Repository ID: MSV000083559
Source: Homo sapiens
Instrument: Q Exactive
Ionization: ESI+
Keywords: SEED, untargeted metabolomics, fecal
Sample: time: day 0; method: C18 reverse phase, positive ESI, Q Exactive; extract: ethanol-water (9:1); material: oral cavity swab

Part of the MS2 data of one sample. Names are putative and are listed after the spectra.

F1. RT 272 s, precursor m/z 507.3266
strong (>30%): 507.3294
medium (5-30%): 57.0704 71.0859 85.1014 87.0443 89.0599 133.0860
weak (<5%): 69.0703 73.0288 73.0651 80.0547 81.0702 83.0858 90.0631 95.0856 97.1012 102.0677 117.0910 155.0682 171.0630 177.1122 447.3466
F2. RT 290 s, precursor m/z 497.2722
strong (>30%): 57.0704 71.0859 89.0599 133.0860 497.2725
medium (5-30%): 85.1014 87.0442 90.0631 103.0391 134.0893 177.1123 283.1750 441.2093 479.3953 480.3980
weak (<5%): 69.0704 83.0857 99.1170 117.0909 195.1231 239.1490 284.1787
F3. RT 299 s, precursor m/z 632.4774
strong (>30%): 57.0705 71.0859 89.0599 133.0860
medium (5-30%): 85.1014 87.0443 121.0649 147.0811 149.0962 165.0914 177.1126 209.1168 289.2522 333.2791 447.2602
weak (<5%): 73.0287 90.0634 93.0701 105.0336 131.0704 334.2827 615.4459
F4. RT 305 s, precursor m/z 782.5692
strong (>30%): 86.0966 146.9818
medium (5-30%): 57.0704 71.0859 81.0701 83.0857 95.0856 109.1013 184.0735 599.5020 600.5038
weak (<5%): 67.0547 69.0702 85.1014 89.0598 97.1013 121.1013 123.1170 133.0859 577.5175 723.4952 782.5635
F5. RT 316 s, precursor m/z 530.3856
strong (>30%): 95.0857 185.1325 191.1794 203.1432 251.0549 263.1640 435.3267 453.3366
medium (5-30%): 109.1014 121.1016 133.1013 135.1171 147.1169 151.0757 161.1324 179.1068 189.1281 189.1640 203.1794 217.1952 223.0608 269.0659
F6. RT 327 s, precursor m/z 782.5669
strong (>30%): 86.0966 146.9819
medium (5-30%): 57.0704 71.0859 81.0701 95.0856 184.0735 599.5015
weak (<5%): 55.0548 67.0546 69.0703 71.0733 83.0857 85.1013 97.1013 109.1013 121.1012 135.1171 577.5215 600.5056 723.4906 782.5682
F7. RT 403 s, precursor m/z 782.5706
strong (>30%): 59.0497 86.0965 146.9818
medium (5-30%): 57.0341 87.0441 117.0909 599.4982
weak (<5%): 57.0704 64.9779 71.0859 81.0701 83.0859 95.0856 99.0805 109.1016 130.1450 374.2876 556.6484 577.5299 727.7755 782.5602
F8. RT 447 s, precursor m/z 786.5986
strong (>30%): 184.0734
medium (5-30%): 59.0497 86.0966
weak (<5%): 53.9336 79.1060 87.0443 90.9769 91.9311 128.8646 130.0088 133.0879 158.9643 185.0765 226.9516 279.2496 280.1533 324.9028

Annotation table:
F1 (507.3266): Ion C27H48NaO7+, likely [M+Na]+ of C27H48O7; structure open.
Fragment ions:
- 507.3294 = C27H48NaO7+ precursor
- 171.0630 = C6H12NaO4+
- 155.0682 = C6H12NaO3+
- 117.0910 = C6H13O2+
- 97.1012 = C7H13+
- 95.0856 = C7H11+
- 87.0443 = C4H7O2+
- 85.1014 = C6H13+
- 83.0858 = C6H11+
- 81.0702 = C6H9+
- 73.0651 = C4H9O+
- 73.0288 = C3H5O2+
- 71.0859 = C5H11+
- 69.0703 = C5H9+
- 57.0704 = C4H9+
Structure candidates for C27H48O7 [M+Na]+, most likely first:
- 35% CCCCCCC(C)(C)c1ccc(OCCOCCOCCOCCOCCOCCO)cc1
- 6% CCCCCCCCCc1ccc(OCCOCCOCCOCCOCCOCCO)cc1
- 59% none of these
F2 (497.2722): Ion C24H42NaO9+, likely [M+Na]+ of C24H42O9; structure open.
Fragment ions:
- 497.2725 = C24H42NaO9+ precursor
- 441.2093 = C20H34NaO9+ (C4H8 lost)
- 283.1750 = C12H27O7+
- 177.1123 = C8H17O4+
- 133.0860 = C6H13O3+
- 103.0391 = C4H7O3+
- 99.1170 = C7H15+
- 89.0599 = C4H9O2+
- 87.0442 = C4H7O2+
- 85.1014 = C6H13+
- 71.0859 = C5H11+
- 57.0704 = C4H9+
F3 (632.4774): Ion C34H66NO9+, likely [M+NH4]+ of C34H62O9; structure open.
Fragment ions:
- 447.2602 = C22H39O9+ (C12H27N lost)
- 333.2791 = C22H37O2+
- 289.2522 = C20H33O+
- 209.1168 = C12H17O3+
- 165.0914 = C10H13O2+
- 149.0962 = C10H13O+
- 147.0811 = C10H11O+
- 131.0704 = C6H11O3+
- 121.0649 = C8H9O+
- 87.0443 = C4H7O2+
- 85.1014 = C6H13+
- 71.0859 = C5H11+
- 57.0705 = C4H9+
F4 (782.5692): Lipid PC 34:1 (C42H82NO8P, [M+Na]+); chains and positions are not fixed.
Fragment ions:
- 782.5635 = C42H82NNaO8P+ precursor
- 723.4952 = C39H73NaO8P+ (C3H9N lost)
- 146.9818 = C2H5NaO4P+
- 109.1013 = C8H13+
- 97.1013 = C7H13+
- 95.0856 = C7H11+
- 86.0966 = C5H12N+
- 85.1014 = C6H13+
- 83.0857 = C6H11+
- 81.0701 = C6H9+
- 71.0859 = C5H11+
- 69.0702 = C5H9+
- 67.0547 = C5H7+
- 57.0704 = C4H9+
F5 (530.3856): Ion C32H52NO5+, likely [M+NH4]+ of C32H48O5; structure open.
Fragment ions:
- 453.3366 = C30H45O3+ (C2H7NO2 lost)
- 435.3267 = C30H43O2+ (C2H9NO3 lost)
- 263.1640 = C16H23O3+
- 223.0608 = C11H11O5+
- 217.1952 = C16H25+
- 203.1794 = C15H23+
- 203.1432 = C14H19O+
- 191.1794 = C14H23+
- 189.1640 = C14H21+
- 189.1281 = C13H17O+
- 185.1325 = C14H17+
- 179.1068 = C11H15O2+
- 161.1324 = C12H17+
- 151.0757 = C9H11O2+
- 147.1169 = C11H15+
- 135.1171 = C10H15+
- 133.1013 = C10H13+
- 121.1016 = C9H13+
- 109.1014 = C8H13+
- 95.0857 = C7H11+
F6 (782.5669): Lipid PC 34:1 (C42H82NO8P, [M+Na]+); chains and positions are not fixed.
Fragment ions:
- 782.5682 = C42H82NNaO8P+ precursor
- 577.5215 = C37H69O4+
- 146.9819 = C2H5NaO4P+
- 109.1013 = C8H13+
- 95.0856 = C7H11+
- 86.0966 = C5H12N+
- 83.0857 = C6H11+
- 81.0701 = C6H9+
- 71.0859 = C5H11+
- 69.0703 = C5H9+
- 67.0546 = C5H7+
- 57.0704 = C4H9+
F7 (782.5706): [M+Na]+ of C42H82NO8P. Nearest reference: PC 34:1; the fit is partial. Compound class: phosphatidylcholine.
Fragment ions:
- 782.5602 = C42H82NNaO8P+ precursor
- 146.9818 = C2H5NaO4P+
- 109.1016 = C8H13+
- 95.0856 = C7H11+
- 86.0965 = C5H12N+
- 83.0859 = C6H11+
- 81.0701 = C6H9+
- 71.0859 = C5H11+
F8 (786.5986): Level 3: PC 36:2 | C44H84NO8P | [M+H]+.
Fragment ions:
- 184.0734 = C5H15NO4P+
- 86.0966 = C5H12N+
- 59.0497 = C3H7O+
